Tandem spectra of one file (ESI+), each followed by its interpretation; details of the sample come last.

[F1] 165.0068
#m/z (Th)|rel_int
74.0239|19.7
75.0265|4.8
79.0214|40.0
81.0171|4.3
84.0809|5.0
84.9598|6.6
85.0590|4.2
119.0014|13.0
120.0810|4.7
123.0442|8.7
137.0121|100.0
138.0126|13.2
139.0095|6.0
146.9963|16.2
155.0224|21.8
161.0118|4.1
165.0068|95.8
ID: Composition C5H6KN2O2+; not identified further. Possibly formed in the source. (p = 0.98). Retention 0.3 min.
Peak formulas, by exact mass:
m/z 165.0068 precursor
m/z 146.9963 C5H4KN2O+
m/z 137.0121 C4H6KN2O+
m/z 119.0014 C4H4KN2+
m/z 74.0239 C2H4NO2+

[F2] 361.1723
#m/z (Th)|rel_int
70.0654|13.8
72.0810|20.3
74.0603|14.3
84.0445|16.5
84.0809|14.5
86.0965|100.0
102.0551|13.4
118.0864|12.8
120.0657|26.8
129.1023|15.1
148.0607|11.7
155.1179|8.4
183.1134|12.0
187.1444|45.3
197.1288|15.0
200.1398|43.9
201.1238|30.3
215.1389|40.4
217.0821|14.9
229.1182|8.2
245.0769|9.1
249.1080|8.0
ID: C14H25N4O7+; most likely C14H24N4O7 as [M+H]+. No structure assigned. (p = 0.94). Retention 0.5 min.
Peak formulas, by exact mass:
m/z 249.1080 C9H17N2O6+
m/z 245.0769 C9H13N2O6+
m/z 229.1182 C10H17N2O4+
m/z 217.0821 C8H13N2O5+
m/z 215.1389 C10H19N2O3+
m/z 201.1238 C9H17N2O3+
m/z 200.1398 C9H18N3O2+
m/z 197.1288 C10H17N2O2+
m/z 187.1444 C9H19N2O2+
m/z 183.1134 C9H15N2O2+
m/z 155.1179 C8H15N2O+
m/z 148.0607 C5H10NO4+
m/z 129.1023 C6H13N2O+
m/z 120.0657 C4H10NO3+
m/z 118.0864 C5H12NO2+
m/z 102.0551 C4H8NO2+
m/z 86.0965 C5H12N+
m/z 84.0809 C5H10N+
m/z 84.0445 C4H6NO+
m/z 74.0603 C3H8NO+
m/z 72.0810 C4H10N+
m/z 70.0654 C4H8N+

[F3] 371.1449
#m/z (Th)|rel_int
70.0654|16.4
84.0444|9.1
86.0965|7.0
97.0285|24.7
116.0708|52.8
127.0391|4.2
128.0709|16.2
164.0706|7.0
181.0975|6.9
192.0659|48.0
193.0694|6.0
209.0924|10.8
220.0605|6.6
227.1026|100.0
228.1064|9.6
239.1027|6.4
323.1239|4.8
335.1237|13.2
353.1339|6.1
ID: Composition C16H23N2O8+; not identified further. Likely class: Carboxylic acids and derivatives. (p = 1.00). Retention 0.5 min.
Peak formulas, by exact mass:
m/z 353.1339 C16H21N2O7+
m/z 335.1237 C16H19N2O6+
m/z 323.1239 C15H19N2O6+
m/z 239.1027 C11H15N2O4+
m/z 227.1026 C10H15N2O4+
m/z 220.0605 C11H10NO4+
m/z 209.0924 C10H13N2O3+
m/z 192.0659 C10H10NO3+
m/z 181.0975 C9H13N2O2+
m/z 164.0706 C9H10NO2+
m/z 128.0709 C6H10NO2+
m/z 127.0391 C6H7O3+
m/z 116.0708 C5H10NO2+
m/z 97.0285 C5H5O2+
m/z 86.0965 C5H12N+
m/z 84.0444 C4H6NO+
m/z 70.0654 C4H8N+

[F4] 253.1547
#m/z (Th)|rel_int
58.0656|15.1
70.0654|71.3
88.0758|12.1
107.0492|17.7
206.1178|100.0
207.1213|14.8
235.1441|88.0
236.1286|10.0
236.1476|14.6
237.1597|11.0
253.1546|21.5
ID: C13H21N2O3+; most likely C13H20N2O3 as [M+H]+. No structure assigned. (p = 0.85). Retention 0.6 min.
Ranked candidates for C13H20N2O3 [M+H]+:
NCCC(O)CNC(=O)CCc1ccc(O)cc1 (in silico), p=16%
3-ethyl-6-[(4-hydroxyphenyl)methyl]piperazine-2,5-diol, CCC1NC(O)C(Cc2ccc(O)cc2)NC1O, p=6%
not listed, p=78%
Peak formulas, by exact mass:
m/z 253.1546 precursor
m/z 236.1286 C13H18NO3+
m/z 235.1441 C13H19N2O2+
m/z 206.1178 C12H16NO2+
m/z 107.0492 C7H7O+
m/z 88.0758 C4H10NO+
m/z 70.0654 C4H8N+
m/z 58.0656 C3H8N+

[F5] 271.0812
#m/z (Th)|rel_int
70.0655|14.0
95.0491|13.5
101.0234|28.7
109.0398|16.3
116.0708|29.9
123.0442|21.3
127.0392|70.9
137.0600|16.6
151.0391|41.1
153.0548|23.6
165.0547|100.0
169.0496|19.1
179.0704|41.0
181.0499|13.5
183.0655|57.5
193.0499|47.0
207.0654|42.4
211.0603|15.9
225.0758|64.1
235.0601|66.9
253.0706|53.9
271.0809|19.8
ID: Formula C12H14O7 ([M+H]+), rings plus double bonds: 6. No structure assigned. Retention 0.6 min.
Peak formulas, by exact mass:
m/z 271.0809 precursor
m/z 253.0706 C12H13O6+
m/z 235.0601 C12H11O5+
m/z 225.0758 C11H13O5+
m/z 211.0603 C10H11O5+
m/z 207.0654 C11H11O4+
m/z 193.0499 C10H9O4+
m/z 183.0655 C9H11O4+
m/z 181.0499 C9H9O4+
m/z 179.0704 C10H11O3+
m/z 169.0496 C8H9O4+
m/z 165.0547 C9H9O3+
m/z 153.0548 C8H9O3+
m/z 151.0391 C8H7O3+
m/z 137.0600 C8H9O2+
m/z 127.0392 C6H7O3+
m/z 123.0442 C7H7O2+
m/z 101.0234 C4H5O3+
m/z 95.0491 C6H7O+

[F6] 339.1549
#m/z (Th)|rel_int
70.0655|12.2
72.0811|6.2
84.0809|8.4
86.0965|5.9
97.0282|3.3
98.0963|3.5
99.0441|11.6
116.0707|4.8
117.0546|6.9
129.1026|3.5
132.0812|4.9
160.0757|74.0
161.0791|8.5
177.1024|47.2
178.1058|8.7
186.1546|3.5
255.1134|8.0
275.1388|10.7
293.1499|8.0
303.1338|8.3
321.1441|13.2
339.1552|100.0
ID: C16H23N2O6+; most likely C16H22N2O6 as [M+H]+. No structure assigned. Likely class: Indoles and derivatives. (p = 0.96). Retention 0.7 min.
Peak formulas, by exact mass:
m/z 339.1552 precursor
m/z 321.1441 C16H21N2O5+
m/z 303.1338 C16H19N2O4+
m/z 293.1499 C15H21N2O4+
m/z 275.1388 C15H19N2O3+
m/z 255.1134 C15H15N2O2+
m/z 177.1024 C10H13N2O+
m/z 160.0757 C10H10NO+
m/z 132.0812 C9H10N+
m/z 129.1026 C6H13N2O+
m/z 117.0546 C5H9O3+
m/z 116.0707 C5H10NO2+
m/z 99.0441 C5H7O2+
m/z 98.0963 C6H12N+
m/z 97.0282 C5H5O2+
m/z 86.0965 C5H12N+
m/z 84.0809 C5H10N+
m/z 72.0811 C4H10N+
m/z 70.0655 C4H8N+

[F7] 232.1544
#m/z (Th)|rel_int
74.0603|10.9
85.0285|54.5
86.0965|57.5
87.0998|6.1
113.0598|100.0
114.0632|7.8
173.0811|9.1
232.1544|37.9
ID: acylcarnitine; CAR 4:0; C11H21NO4; [M+H]+. The spectrum gives chain length, not branching or attachment site. Retention 0.7 min.
Peak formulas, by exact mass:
m/z 232.1544 precursor
m/z 173.0811 C8H13O4+
m/z 113.0598 C6H9O2+
m/z 86.0965 C5H12N+
m/z 85.0285 C4H5O2+
m/z 74.0603 C3H8NO+

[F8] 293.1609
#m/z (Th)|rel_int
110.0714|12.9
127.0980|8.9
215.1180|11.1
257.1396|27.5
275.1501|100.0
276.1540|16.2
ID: C14H21N4O3+ fits the precursor and fragments; [M+H]+ of C14H20N4O3. Structure not assigned. Retention 0.7 min.
Peak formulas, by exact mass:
m/z 275.1501 C14H19N4O2+
m/z 257.1396 C14H17N4O+
m/z 215.1180 C13H15N2O+
m/z 127.0980 C5H11N4+
m/z 110.0714 C5H8N3+

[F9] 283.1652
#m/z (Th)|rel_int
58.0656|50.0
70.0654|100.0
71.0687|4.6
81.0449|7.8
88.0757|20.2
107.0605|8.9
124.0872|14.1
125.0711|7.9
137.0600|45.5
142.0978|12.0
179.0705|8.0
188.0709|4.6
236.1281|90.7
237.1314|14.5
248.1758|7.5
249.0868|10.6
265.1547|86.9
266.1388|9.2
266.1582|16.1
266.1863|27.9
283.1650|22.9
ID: C14H23N2O4+; most likely C14H22N2O4 as [M+H]+. No structure assigned. (p = 0.80). Retention 0.8 min.
Ranked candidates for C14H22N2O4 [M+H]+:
COc1cc(CCC(=O)NCC(O)CCN)ccc1O (in silico), p=17%
not listed, p=83%
Peak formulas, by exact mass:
m/z 283.1650 precursor
m/z 266.1388 C14H20NO4+
m/z 265.1547 C14H21N2O3+
m/z 236.1281 C13H18NO3+
m/z 188.0709 C11H10NO2+
m/z 179.0705 C10H11O3+
m/z 137.0600 C8H9O2+
m/z 125.0711 C6H9N2O+
m/z 107.0605 C6H7N2+
m/z 88.0757 C4H10NO+
m/z 81.0449 C4H5N2+
m/z 70.0654 C4H8N+
m/z 58.0656 C3H8N+

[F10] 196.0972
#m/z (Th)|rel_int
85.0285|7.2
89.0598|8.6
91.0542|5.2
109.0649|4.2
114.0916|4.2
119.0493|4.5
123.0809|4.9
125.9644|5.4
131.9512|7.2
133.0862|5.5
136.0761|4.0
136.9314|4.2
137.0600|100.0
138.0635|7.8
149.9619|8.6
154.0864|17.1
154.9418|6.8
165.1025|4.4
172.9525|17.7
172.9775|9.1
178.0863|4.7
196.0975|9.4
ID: Level 3: C10H13NO3 | [M+H]+ | N-Acetyldopamine or isomer | CC(=O)NCCc1ccc(O)c(O)c1. (Benzenoids / Phenols). Retention 1.1 min.
Peak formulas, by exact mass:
m/z 196.0975 precursor
m/z 178.0863 C10H12NO2+
m/z 154.0864 C8H12NO2+
m/z 137.0600 C8H9O2+
m/z 123.0809 C8H11O+
m/z 119.0493 C8H7O+
m/z 109.0649 C7H9O+
m/z 91.0542 C7H7+
m/z 89.0598 C4H9O2+
m/z 85.0285 C4H5O2+

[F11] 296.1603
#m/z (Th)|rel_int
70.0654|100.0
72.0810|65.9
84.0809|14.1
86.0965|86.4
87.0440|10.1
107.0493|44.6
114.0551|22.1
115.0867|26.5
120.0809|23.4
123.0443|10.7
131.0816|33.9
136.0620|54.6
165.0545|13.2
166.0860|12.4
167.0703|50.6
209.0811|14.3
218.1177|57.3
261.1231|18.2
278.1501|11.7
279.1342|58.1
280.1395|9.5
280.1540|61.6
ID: Ion formula probably C14H22N3O4+. (p = 0.88). Retention 1.3 min.
Peak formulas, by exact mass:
m/z 279.1342 C14H19N2O4+
m/z 278.1501 C14H20N3O3+
m/z 261.1231 C14H17N2O3+
m/z 218.1177 C13H16NO2+
m/z 209.0811 C11H13O4+
m/z 167.0703 C9H11O3+
m/z 166.0860 C9H12NO2+
m/z 165.0545 C9H9O3+
m/z 131.0816 C5H11N2O2+
m/z 123.0443 C7H7O2+
m/z 120.0809 C8H10N+
m/z 115.0867 C5H11N2O+
m/z 114.0551 C5H8NO2+
m/z 107.0493 C7H7O+
m/z 87.0440 C4H7O2+
m/z 86.0965 C5H12N+
m/z 84.0809 C5H10N+
m/z 72.0810 C4H10N+
m/z 70.0654 C4H8N+

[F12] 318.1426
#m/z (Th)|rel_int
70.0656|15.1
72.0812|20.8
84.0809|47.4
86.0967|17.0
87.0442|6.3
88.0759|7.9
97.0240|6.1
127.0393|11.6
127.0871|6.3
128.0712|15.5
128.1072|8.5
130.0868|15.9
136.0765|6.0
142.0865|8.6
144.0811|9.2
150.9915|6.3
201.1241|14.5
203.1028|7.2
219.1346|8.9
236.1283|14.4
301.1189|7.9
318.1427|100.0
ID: Composition C14H21N3NaO4+; not identified further. Another ion of the same compound would help confirm this. (p = 0.95). Retention 1.3 min.
Peak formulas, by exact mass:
m/z 318.1427 precursor
m/z 236.1283 C13H18NO3+
m/z 219.1346 C9H19N2O4+
m/z 203.1028 C8H15N2O4+
m/z 201.1241 C9H17N2O3+
m/z 144.0811 C10H10N+
m/z 142.0865 C7H12NO2+
m/z 136.0765 C8H10NO+
m/z 130.0868 C6H12NO2+
m/z 128.1072 C7H14NO+
m/z 128.0712 C6H10NO2+
m/z 127.0871 C6H11N2O+
m/z 127.0393 C6H7O3+
m/z 88.0759 C4H10NO+
m/z 87.0442 C4H7O2+
m/z 86.0967 C5H12N+
m/z 84.0809 C5H10N+
m/z 72.0812 C4H10N+
m/z 70.0656 C4H8N+

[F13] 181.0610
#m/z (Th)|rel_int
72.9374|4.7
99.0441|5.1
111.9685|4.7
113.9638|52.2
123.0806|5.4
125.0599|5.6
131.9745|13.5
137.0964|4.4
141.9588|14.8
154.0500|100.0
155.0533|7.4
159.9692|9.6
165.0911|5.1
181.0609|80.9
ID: C8H9N2O3+; most likely C8H8N2O3 as [M+H]+. No structure assigned. Likely class: Pyridines and derivatives. (p = 0.92). Retention 2.0 min.
Ranked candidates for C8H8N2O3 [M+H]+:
6-carbamoyl-2-methylpyridine-3-carboxylic acid, Cc1nc(C(N)=O)ccc1C(=O)O, p=7%
Cc1cc(C(=O)O)cc(C(N)=O)n1 (in silico), p=5%
2-(6-carbamoyl-3-pyridinyl)acetic acid, NC(=O)c1ccc(CC(=O)O)cn1, p=3%
not listed, p=85%
Peak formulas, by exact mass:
m/z 181.0609 precursor
m/z 154.0500 C7H8NO3+
m/z 125.0599 C7H9O2+
m/z 99.0441 C5H7O2+

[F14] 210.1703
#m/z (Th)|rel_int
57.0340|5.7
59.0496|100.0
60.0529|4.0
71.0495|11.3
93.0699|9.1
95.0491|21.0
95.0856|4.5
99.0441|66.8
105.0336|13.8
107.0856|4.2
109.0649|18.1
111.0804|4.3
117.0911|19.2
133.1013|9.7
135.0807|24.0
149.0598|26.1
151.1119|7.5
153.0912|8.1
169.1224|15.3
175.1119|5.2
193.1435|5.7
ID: C9H24NO4+; most likely C9H20O4 as [M+NH4]+. No structure assigned. Likely class: Organooxygen compounds. (p = 0.92). Retention 2.2 min.
Peak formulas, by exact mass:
m/z 193.1435 C9H21O4+
m/z 117.0911 C6H13O2+
m/z 111.0804 C7H11O+
m/z 109.0649 C7H9O+
m/z 107.0856 C8H11+
m/z 99.0441 C5H7O2+
m/z 95.0856 C7H11+
m/z 95.0491 C6H7O+
m/z 93.0699 C7H9+
m/z 71.0495 C4H7O+
m/z 59.0496 C3H7O+
m/z 57.0340 C3H5O+

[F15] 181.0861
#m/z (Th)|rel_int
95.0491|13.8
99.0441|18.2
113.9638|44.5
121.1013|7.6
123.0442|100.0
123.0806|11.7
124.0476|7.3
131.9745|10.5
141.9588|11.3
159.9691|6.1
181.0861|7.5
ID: Composition C10H13O3+; not identified further. (p = 0.99). Retention 3.0 min.
Peak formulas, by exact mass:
m/z 181.0861 precursor
m/z 123.0806 C8H11O+
m/z 123.0442 C7H7O2+
m/z 99.0441 C5H7O2+
m/z 95.0491 C6H7O+

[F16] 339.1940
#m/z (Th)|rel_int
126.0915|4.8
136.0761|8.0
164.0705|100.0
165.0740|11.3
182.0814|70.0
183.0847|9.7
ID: Unassigned. Retention 3.1 min.

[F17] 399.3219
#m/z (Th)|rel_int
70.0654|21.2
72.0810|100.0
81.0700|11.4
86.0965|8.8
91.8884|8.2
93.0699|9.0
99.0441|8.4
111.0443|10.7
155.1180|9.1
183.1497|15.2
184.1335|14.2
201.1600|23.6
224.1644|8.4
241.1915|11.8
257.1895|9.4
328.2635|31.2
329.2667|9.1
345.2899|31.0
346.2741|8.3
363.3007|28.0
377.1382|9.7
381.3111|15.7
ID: C22H43N2O4+; most likely C22H42N2O4 as [M+H]+. No structure assigned. (p = 0.93). Retention 3.3 min.
Peak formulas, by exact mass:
m/z 381.3111 C22H41N2O3+
m/z 363.3007 C22H39N2O2+
m/z 346.2741 C22H36NO2+
m/z 345.2899 C22H37N2O+
m/z 328.2635 C22H34NO+
m/z 241.1915 C13H25N2O2+
m/z 224.1644 C13H22NO2+
m/z 201.1600 C10H21N2O2+
m/z 184.1335 C10H18NO2+
m/z 183.1497 C10H19N2O+
m/z 155.1180 C8H15N2O+
m/z 111.0443 C6H7O2+
m/z 99.0441 C5H7O2+
m/z 93.0699 C7H9+
m/z 86.0965 C5H12N+
m/z 81.0700 C6H9+
m/z 72.0810 C4H10N+
m/z 70.0654 C4H8N+

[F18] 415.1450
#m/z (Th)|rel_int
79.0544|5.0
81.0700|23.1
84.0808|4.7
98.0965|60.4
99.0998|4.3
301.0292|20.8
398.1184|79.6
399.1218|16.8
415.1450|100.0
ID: Putatively flecainide (C17H20F6N2O3, [M+H]+): O=C(NCC1CCCCN1)c1cc(OCC(F)(F)F)ccc1OCC(F)(F)F. Class: Benzenoids / Benzene and substituted derivatives. Retention 3.5 min.
Peak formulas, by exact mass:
m/z 415.1450 precursor
m/z 398.1184 C17H18F6NO3+
m/z 301.0292 C11H7F6O3+ from *C(=O)c1cc(OCC(F)(F)F)ccc1OCC(F)(F)F
m/z 98.0965 C6H12N+ from *CC1CCCCN1
m/z 84.0808 C5H10N+ tetrahydropyridinium (piperidine type)
m/z 81.0700 C6H9+
m/z 79.0544 C6H7+

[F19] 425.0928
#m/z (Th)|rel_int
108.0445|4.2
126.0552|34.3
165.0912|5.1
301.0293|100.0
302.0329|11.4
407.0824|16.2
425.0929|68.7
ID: Ion C15H12F3N8O4+; neutral C15H11F3N8O4, RDBE 13; structure open. Retention 3.5 min.
Peak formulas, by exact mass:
m/z 425.0929 precursor
m/z 407.0824 C15H10F3N8O3+
m/z 126.0552 C6H8NO2+
m/z 108.0445 C6H6NO+

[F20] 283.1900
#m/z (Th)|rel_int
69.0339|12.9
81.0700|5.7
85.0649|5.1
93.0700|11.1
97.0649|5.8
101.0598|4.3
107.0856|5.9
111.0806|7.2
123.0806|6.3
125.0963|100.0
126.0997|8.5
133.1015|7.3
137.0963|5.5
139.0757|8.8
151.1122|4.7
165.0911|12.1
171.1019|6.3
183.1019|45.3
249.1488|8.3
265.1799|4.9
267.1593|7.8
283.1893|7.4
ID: C16H27O4+; most likely C16H26O4 as [M+H]+. No structure assigned. (p = 0.93). Retention 3.6 min.
Peak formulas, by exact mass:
m/z 283.1893 precursor
m/z 267.1593 C15H23O4+
m/z 265.1799 C16H25O3+
m/z 249.1488 C15H21O3+
m/z 183.1019 C10H15O3+
m/z 171.1019 C9H15O3+
m/z 165.0911 C10H13O2+
m/z 151.1122 C10H15O+
m/z 139.0757 C8H11O2+
m/z 137.0963 C9H13O+
m/z 133.1015 C10H13+
m/z 125.0963 C8H13O+
m/z 123.0806 C8H11O+
m/z 111.0806 C7H11O+
m/z 107.0856 C8H11+
m/z 101.0598 C5H9O2+
m/z 97.0649 C6H9O+
m/z 93.0700 C7H9+
m/z 85.0649 C5H9O+
m/z 81.0700 C6H9+
m/z 69.0339 C4H5O+

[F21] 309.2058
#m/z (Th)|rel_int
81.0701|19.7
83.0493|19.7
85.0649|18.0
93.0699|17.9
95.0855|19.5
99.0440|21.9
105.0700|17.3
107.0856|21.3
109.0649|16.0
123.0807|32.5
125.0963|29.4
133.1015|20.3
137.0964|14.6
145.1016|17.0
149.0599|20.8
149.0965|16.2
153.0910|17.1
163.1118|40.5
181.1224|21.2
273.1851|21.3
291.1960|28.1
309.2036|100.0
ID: No annotation. Retention 3.7 min.

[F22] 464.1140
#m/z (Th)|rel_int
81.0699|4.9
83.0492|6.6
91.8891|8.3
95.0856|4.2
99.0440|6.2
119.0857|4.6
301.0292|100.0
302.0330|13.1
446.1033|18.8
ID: Precursor ion composition C18H16F2N7O6+; no structure assigned. Retention 3.7 min.
Peak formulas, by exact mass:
m/z 446.1033 C18H14F2N7O5+
m/z 119.0857 C9H11+
m/z 99.0440 C5H7O2+
m/z 95.0856 C7H11+
m/z 83.0492 C5H7O+
m/z 81.0699 C6H9+

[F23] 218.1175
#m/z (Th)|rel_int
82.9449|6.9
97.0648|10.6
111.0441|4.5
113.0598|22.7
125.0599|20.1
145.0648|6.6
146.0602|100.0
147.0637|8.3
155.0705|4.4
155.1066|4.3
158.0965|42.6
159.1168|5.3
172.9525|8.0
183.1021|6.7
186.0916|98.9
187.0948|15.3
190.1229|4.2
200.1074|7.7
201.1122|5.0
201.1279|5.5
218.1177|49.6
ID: C13H16NO2+; most likely C13H15NO2 as [M+H]+. No structure assigned. (p = 0.74). Retention 3.9 min.
Peak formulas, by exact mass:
m/z 218.1177 precursor
m/z 200.1074 C13H14NO+
m/z 190.1229 C12H16NO+
m/z 186.0916 C12H12NO+
m/z 159.1168 C12H15+
m/z 158.0965 C11H12N+
m/z 146.0602 C9H8NO+
m/z 145.0648 C10H9O+
m/z 125.0599 C7H9O2+
m/z 113.0598 C6H9O2+
m/z 111.0441 C6H7O2+
m/z 97.0648 C6H9O+

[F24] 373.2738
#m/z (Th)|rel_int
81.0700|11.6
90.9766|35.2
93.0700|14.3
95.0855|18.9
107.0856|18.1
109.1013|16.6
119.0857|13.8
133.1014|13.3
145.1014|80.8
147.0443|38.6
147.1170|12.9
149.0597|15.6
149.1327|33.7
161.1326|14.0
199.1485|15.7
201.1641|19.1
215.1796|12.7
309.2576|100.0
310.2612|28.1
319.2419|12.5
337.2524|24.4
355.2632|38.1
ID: Composition C24H37O3+; not identified further. Likely class: Steroids and steroid derivatives. (p = 1.00). Retention 4.7 min.
Peak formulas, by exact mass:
m/z 355.2632 C24H35O2+
m/z 337.2524 C24H33O+
m/z 319.2419 C24H31+
m/z 309.2576 C23H33+
m/z 215.1796 C16H23+
m/z 201.1641 C15H21+
m/z 199.1485 C15H19+
m/z 161.1326 C12H17+
m/z 149.1327 C11H17+
m/z 149.0597 C9H9O2+
m/z 147.1170 C11H15+
m/z 147.0443 C9H7O2+
m/z 145.1014 C11H13+
m/z 133.1014 C10H13+
m/z 119.0857 C9H11+
m/z 109.1013 C8H13+
m/z 107.0856 C8H11+
m/z 95.0855 C7H11+
m/z 93.0700 C7H9+
m/z 81.0700 C6H9+

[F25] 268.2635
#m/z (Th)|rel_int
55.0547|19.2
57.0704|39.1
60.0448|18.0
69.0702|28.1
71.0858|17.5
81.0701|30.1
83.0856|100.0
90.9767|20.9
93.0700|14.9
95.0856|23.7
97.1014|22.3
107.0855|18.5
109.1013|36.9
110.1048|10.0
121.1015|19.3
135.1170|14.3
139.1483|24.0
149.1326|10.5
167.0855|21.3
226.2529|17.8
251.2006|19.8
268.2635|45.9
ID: Composition C17H34NO+; not identified further. (p = 0.99). Retention 4.7 min.
Peak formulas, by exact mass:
m/z 268.2635 precursor
m/z 226.2529 C15H32N+
m/z 139.1483 C10H19+
m/z 135.1170 C10H15+
m/z 121.1015 C9H13+
m/z 109.1013 C8H13+
m/z 107.0855 C8H11+
m/z 97.1014 C7H13+
m/z 95.0856 C7H11+
m/z 93.0700 C7H9+
m/z 83.0856 C6H11+
m/z 81.0701 C6H9+
m/z 71.0858 C5H11+
m/z 69.0702 C5H9+
m/z 60.0448 C2H6NO+
m/z 57.0704 C4H9+
m/z 55.0547 C4H7+

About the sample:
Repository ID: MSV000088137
